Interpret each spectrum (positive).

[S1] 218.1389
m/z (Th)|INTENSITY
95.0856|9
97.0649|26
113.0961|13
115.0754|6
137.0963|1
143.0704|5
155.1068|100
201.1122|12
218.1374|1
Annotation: The ion is C10H20NO4+. (p = 1.00). Retention 4.4 min.
Assigned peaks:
m/z 218.1374 precursor
m/z 201.1122 C10H17O4+ loss of NH3
m/z 155.1068 C9H15O2+ loss of CH5NO2
m/z 143.0704 C7H11O3+ loss of C3H9NO
m/z 115.0754 C6H11O2+ loss of C4H9NO2
m/z 113.0961 C7H13O+ loss of C3H7NO3
m/z 97.0649 C6H9O+ loss of C4H11NO3
m/z 95.0856 C7H11+ loss of C3H9NO4

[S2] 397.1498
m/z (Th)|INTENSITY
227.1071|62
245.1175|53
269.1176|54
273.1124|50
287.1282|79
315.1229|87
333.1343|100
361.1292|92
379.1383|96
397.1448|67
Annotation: Not annotated. Retention 4.4 min.

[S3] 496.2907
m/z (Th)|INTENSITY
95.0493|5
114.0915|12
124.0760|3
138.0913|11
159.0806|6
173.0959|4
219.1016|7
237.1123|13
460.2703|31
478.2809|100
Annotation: The ion is C26H42NO8+. (p = 1.00). Retention 4.5 min.
Assigned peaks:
m/z 478.2809 C26H40NO7+ loss of H2O
m/z 460.2703 C26H38NO6+ loss of 2 H2O
m/z 237.1123 C13H17O4+
m/z 219.1016 C13H15O3+
m/z 173.0959 C12H13O+
m/z 159.0806 C11H11O+
m/z 138.0913 C8H12NO+
m/z 114.0915 C6H12NO+
m/z 95.0493 C6H7O+

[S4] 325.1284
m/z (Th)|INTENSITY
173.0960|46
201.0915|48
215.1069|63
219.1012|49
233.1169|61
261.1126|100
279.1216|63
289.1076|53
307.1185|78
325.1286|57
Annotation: Ion C16H21O7+, likely [M+H]+ of C16H20O7; structure open. (p = 0.85). Retention 4.6 min.
Assigned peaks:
m/z 325.1286 precursor
m/z 307.1185 C16H19O6+ loss of H2O
m/z 289.1076 C16H17O5+ loss of 2 H2O
m/z 261.1126 C15H17O4+ loss of CH2O2 + H2O
m/z 233.1169 C14H17O3+ loss of C2H4O4
m/z 219.1012 C13H15O3+ loss of C3H6O4
m/z 215.1069 C14H15O2+ loss of C2H6O5
m/z 201.0915 C13H13O2+ loss of C3H8O5
m/z 173.0960 C12H13O+ loss of C4H8O6

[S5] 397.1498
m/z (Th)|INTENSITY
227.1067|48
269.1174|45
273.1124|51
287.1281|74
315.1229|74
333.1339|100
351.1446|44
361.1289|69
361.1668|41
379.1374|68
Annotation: No annotation. Retention 4.7 min.

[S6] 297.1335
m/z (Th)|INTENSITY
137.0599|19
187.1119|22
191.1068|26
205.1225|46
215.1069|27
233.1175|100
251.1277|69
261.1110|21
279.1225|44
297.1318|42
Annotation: Ion C15H21O6+, likely [M+H]+ of C15H20O6; structure open. (p = 0.99). Retention 4.7 min.
Assigned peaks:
m/z 297.1318 precursor
m/z 279.1225 C15H19O5+ loss of H2O
m/z 251.1277 C14H19O4+ loss of CH2O2
m/z 233.1175 C14H17O3+ loss of CH2O2 + H2O
m/z 215.1069 C14H15O2+ loss of CH6O4
m/z 205.1225 C13H17O2+ loss of C2H4O4
m/z 191.1068 C12H15O2+ loss of C3H6O4
m/z 187.1119 C13H15O+ loss of C2H6O5
m/z 137.0599 C8H9O2+ loss of C7H12O4

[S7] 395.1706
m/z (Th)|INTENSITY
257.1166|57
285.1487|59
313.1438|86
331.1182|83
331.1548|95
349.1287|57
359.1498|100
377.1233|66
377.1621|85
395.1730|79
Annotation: No confident match or formula. Retention 4.7 min.

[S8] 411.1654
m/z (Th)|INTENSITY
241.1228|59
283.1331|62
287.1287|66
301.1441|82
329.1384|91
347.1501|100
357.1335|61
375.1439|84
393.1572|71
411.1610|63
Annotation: No confident match or formula. Retention 4.8 min.

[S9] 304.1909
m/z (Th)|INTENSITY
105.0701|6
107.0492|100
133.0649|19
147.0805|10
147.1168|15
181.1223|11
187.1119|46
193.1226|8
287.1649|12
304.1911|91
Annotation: The ion is C18H26NO3+. (p = 0.99). Retention 4.8 min.
Assigned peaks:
m/z 304.1911 precursor
m/z 287.1649 C18H23O3+ loss of NH3
m/z 193.1226 C12H17O2+ loss of C6H9NO
m/z 187.1119 C13H15O+ loss of C5H11NO2
m/z 181.1223 C11H17O2+ loss of C7H9NO
m/z 147.1168 C11H15+ loss of C7H11NO3
m/z 147.0805 C10H11O+ loss of C8H15NO2
m/z 133.0649 C9H9O+ loss of C9H17NO2
m/z 107.0492 C7H7O+ loss of C11H19NO2
m/z 105.0701 C8H9+ loss of C10H17NO3

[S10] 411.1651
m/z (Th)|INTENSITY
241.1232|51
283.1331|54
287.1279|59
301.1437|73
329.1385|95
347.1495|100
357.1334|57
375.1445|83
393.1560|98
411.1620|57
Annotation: Unassigned. Retention 5.0 min.

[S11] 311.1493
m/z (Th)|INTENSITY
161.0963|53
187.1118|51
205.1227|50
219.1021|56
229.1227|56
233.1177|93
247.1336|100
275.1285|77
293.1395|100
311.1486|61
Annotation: Ion C16H23O6+, likely [M+H]+ of C16H22O6; structure open. (p = 0.94). Retention 5.1 min.
Assigned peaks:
m/z 311.1486 precursor
m/z 293.1395 C16H21O5+ loss of H2O
m/z 275.1285 C16H19O4+ loss of 2 H2O
m/z 247.1336 C15H19O3+ loss of CH2O2 + H2O
m/z 233.1177 C14H17O3+ loss of C2H6O3
m/z 229.1227 C15H17O2+ loss of CH6O4
m/z 219.1021 C13H15O3+ loss of C3H8O3
m/z 205.1227 C13H17O2+ loss of C3H6O4
m/z 187.1118 C13H15O+ loss of C3H8O5
m/z 161.0963 C11H13O+ loss of C5H10O5

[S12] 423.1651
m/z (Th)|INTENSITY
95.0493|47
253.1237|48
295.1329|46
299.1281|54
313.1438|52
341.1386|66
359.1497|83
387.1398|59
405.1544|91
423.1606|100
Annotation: No confident match or formula. Retention 5.2 min.

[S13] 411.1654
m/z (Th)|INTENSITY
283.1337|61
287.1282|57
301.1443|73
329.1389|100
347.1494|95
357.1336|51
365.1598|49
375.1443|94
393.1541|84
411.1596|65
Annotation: Unknown. Retention 5.2 min.

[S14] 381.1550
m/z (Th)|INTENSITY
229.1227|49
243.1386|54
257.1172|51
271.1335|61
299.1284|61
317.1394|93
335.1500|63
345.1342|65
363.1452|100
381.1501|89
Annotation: Unassigned. Retention 5.3 min.

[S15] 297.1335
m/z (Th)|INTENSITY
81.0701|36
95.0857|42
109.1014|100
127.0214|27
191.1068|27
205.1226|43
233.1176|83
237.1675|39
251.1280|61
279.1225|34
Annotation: Ion C15H21O6+, likely [M+H]+ of C15H20O6; structure open. (p = 0.89). Retention 5.3 min.
Assigned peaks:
m/z 279.1225 C15H19O5+ loss of H2O
m/z 251.1280 C14H19O4+ loss of CH2O2
m/z 233.1176 C14H17O3+ loss of CH2O2 + H2O
m/z 205.1226 C13H17O2+ loss of C2H4O4
m/z 191.1068 C12H15O2+ loss of C3H6O4
m/z 109.1014 C8H13+ loss of C7H8O6
m/z 95.0857 C7H11+
m/z 81.0701 C6H9+

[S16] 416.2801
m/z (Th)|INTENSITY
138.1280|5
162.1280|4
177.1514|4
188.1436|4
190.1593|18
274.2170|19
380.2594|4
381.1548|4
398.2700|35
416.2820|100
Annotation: Ion C25H38NO4+, likely [M+H]+ of C25H37NO4; structure open. (p = 0.80). Retention 5.5 min.
Candidates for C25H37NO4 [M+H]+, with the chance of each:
Phomacin C, CC1=CC2C=C(C)C(C)C3C(CC(C)C)NC(=O)C23C(=O)C=CC(O)CC(CO)C1, p=0.09
Cytochrysin B, CC1=CC2C=C(C)C(C)C3C(CC(C)C)NC(=O)C23OC(=O)C=CC(O)CC(C)C1, p=0.04
not listed, p=0.87
Assigned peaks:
m/z 416.2820 precursor
m/z 398.2700 C25H36NO3+ loss of H2O
m/z 380.2594 C25H34NO2+ loss of 2 H2O
m/z 274.2170 C18H28NO+ loss of C7H10O3
m/z 190.1593 C13H20N+
m/z 188.1436 C13H18N+
m/z 177.1514 C12H19N+•
m/z 162.1280 C11H16N+
m/z 138.1280 C9H16N+

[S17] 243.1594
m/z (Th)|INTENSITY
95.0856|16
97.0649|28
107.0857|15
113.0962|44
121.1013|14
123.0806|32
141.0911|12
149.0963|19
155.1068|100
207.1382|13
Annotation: Ion C13H23O4+, likely [M+H]+ of C13H22O4; structure open. (p = 0.94). Retention 5.5 min.
Assigned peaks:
m/z 207.1382 C13H19O2+ loss of 2 H2O
m/z 155.1068 C9H15O2+ loss of C4H8O2
m/z 149.0963 C10H13O+ loss of C3H10O3
m/z 141.0911 C8H13O2+ loss of C5H10O2
m/z 123.0806 C8H11O+ loss of C5H12O3
m/z 121.1013 C9H13+ loss of C4H10O4
m/z 113.0962 C7H13O+ loss of C6H10O3
m/z 107.0857 C8H11+ loss of C5H12O4
m/z 97.0649 C6H9O+ loss of C7H14O3
m/z 95.0856 C7H11+ loss of C6H12O4

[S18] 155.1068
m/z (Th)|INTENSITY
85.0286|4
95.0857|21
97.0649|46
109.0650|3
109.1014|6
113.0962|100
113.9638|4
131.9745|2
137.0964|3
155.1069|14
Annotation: The ion is C9H15O2+. (p = 1.00). Retention 5.5 min.
Assigned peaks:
m/z 155.1069 precursor
m/z 113.0962 C7H13O+ loss of C2H2O
m/z 109.1014 C8H13+ loss of CH2O2
m/z 97.0649 C6H9O+ loss of C3H6O
m/z 95.0857 C7H11+ loss of C2H4O2

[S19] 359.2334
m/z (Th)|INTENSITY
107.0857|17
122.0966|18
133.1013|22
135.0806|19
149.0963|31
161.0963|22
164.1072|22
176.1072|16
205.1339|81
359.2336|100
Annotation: The ion is C21H31N2O3+. (p = 0.93). Retention 5.5 min.
Assigned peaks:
m/z 359.2336 precursor
m/z 205.1339 C12H17N2O+ loss of C9H14O2
m/z 176.1072 C11H14NO+ loss of C10H17NO2
m/z 164.1072 C10H14NO+ loss of C11H17NO2
m/z 161.0963 C11H13O+ loss of C10H18N2O2
m/z 149.0963 C10H13O+
m/z 135.0806 C9H11O+
m/z 122.0966 C8H12N+
m/z 107.0857 C8H11+

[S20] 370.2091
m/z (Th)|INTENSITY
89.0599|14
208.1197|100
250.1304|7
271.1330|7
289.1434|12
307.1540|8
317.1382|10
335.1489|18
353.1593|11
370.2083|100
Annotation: Unassigned. Retention 5.6 min.

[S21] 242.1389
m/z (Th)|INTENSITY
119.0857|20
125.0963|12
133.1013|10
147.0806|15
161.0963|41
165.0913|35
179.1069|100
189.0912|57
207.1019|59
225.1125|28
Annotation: The ion is C12H20NO4+. (p = 1.00). Retention 5.6 min.
Assigned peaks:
m/z 225.1125 C12H17O4+ loss of NH3
m/z 207.1019 C12H15O3+ loss of H2O + NH3
m/z 189.0912 C12H13O2+ loss of 2 H2O + NH3
m/z 179.1069 C11H15O2+ loss of CH5NO2
m/z 165.0913 C10H13O2+ loss of C2H7NO2
m/z 161.0963 C11H13O+ loss of CH7NO3
m/z 147.0806 C10H11O+ loss of C2H9NO3
m/z 125.0963 C8H13O+ loss of C4H7NO3
m/z 119.0857 C9H11+ loss of C3H9NO4

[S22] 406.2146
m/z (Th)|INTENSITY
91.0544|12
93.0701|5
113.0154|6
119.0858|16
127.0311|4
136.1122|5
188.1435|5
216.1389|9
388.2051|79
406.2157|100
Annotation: Ion C23H33ClNO3+, likely [M+H]+ of C23H32ClNO3; structure open. (p = 0.91). Retention 5.6 min.
Candidates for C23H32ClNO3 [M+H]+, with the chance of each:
halichlorine, CC1C=CC(O)C=C(Cl)CCOC(=O)C2=CCC3CCCC4(CCCC14)N3C2, p=0.19
not listed, p=0.81
Assigned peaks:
m/z 406.2157 precursor
m/z 388.2051 C23H31ClNO2+ loss of H2O
m/z 216.1389 C14H18NO+ loss of C9H15ClO2
m/z 188.1435 C13H18N+
m/z 136.1122 C9H14N+
m/z 127.0311 C7H8Cl+
m/z 119.0858 C9H11+
m/z 113.0154 C6H6Cl+
m/z 93.0701 C7H9+
m/z 91.0544 C7H7+

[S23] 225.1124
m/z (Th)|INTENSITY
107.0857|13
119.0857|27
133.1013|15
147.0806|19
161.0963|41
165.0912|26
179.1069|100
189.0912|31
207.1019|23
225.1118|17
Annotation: The ion is C12H17O4+. (p = 1.00) May be an in-source fragment of S21. Retention 5.6 min.
Assigned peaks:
m/z 225.1118 precursor
m/z 207.1019 C12H15O3+ loss of H2O
m/z 189.0912 C12H13O2+ loss of 2 H2O
m/z 179.1069 C11H15O2+ loss of CH2O2
m/z 165.0912 C10H13O2+ loss of C2H4O2
m/z 161.0963 C11H13O+ loss of CH2O2 + H2O
m/z 147.0806 C10H11O+ loss of C2H6O3
m/z 119.0857 C9H11+ loss of C3H6O4
m/z 107.0857 C8H11+ loss of C4H6O4

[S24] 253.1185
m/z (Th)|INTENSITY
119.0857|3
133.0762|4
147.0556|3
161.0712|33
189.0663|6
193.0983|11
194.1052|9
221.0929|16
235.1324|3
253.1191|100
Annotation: Ion C12H17N2O4+, likely [M+H]+ of C12H16N2O4; structure open. (p = 0.97). Retention 5.7 min.
Candidates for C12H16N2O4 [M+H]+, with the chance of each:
methyl 3-[5-(3-methoxy-3-oxopropyl)pyrazin-2-yl]propanoate, COC(=O)CCc1cnc(CCC(=O)OC)cn1, p=0.11
not listed, p=0.89
Assigned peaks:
m/z 253.1191 precursor
m/z 221.0929 C11H13N2O3+ loss of CH4O
m/z 194.1052 C10H14N2O2+•
m/z 193.0983 C10H13N2O2+ loss of C2H4O2
m/z 189.0663 C10H9N2O2+ loss of C2H8O2
m/z 161.0712 C9H9N2O+ loss of C3H8O3
m/z 147.0556 C8H7N2O+ loss of C4H10O3
m/z 133.0762 C8H9N2+ loss of C4H8O4
m/z 119.0857 C9H11+ loss of C3H6N2O4

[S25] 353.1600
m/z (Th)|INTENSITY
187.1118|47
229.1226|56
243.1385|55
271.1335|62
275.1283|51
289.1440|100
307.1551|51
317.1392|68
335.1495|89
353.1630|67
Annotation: Unknown. Retention 5.8 min.

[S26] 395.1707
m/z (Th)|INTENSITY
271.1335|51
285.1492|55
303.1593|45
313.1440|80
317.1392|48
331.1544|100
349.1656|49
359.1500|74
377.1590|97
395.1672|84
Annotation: No annotation. Retention 5.8 min.

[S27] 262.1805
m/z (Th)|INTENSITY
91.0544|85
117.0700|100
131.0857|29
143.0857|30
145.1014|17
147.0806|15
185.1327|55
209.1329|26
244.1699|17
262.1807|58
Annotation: The ion is C16H24NO2+. (p = 1.00). Retention 5.9 min.
Assigned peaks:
m/z 262.1807 precursor
m/z 244.1699 C16H22NO+ loss of H2O
m/z 209.1329 C16H17+ loss of 2 H2O + NH3
m/z 185.1327 C14H17+ loss of C2H7NO2
m/z 147.0806 C10H11O+ loss of C6H13NO
m/z 143.0857 C11H11+ loss of C5H13NO2
m/z 131.0857 C10H11+ loss of C6H13NO2
m/z 117.0700 C9H9+ loss of C7H15NO2
m/z 91.0544 C7H7+ loss of C9H17NO2

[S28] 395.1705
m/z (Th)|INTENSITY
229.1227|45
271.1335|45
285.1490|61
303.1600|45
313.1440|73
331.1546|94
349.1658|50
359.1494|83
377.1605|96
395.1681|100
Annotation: No annotation. Retention 6.0 min.

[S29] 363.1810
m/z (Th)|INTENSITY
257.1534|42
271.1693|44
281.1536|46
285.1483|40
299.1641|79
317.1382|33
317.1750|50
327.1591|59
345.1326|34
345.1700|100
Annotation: No confident match or formula. Retention 6.5 min.

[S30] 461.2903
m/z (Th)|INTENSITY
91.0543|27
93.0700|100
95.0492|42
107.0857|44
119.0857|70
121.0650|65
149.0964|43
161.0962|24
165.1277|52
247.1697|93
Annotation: The ion is C27H41O6+. (p = 0.97). Retention 6.5 min.
Assigned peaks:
m/z 247.1697 C16H23O2+
m/z 165.1277 C11H17O+
m/z 161.0962 C11H13O+
m/z 149.0964 C10H13O+
m/z 121.0650 C8H9O+
m/z 119.0857 C9H11+
m/z 107.0857 C8H11+
m/z 95.0492 C6H7O+
m/z 93.0700 C7H9+
m/z 91.0543 C7H7+

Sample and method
Source given for the study: environmental samples
MS platform: Q Exactive
Extract: solid phase extraction (PPL), methanol
Method: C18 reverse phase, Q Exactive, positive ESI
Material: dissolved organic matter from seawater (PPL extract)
Project: Lab ETNP 2017 and 2018
Keywords: DOM, marine metabolomes
MassIVE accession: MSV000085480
